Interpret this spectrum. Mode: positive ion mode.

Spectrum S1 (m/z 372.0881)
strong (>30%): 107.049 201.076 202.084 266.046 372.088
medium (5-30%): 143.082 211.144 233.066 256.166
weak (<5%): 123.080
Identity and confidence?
Not annotated. Observed at 195 s.

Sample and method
Organism: Marinobacter
Instrument: Q Exactive
Preparation in this study: C18 reversed-phase UHPLC on a Thermo Q Exactive, positive polarity data-dependent MS/MS.
Study: Bacterial inhibitory zone exp 20190118
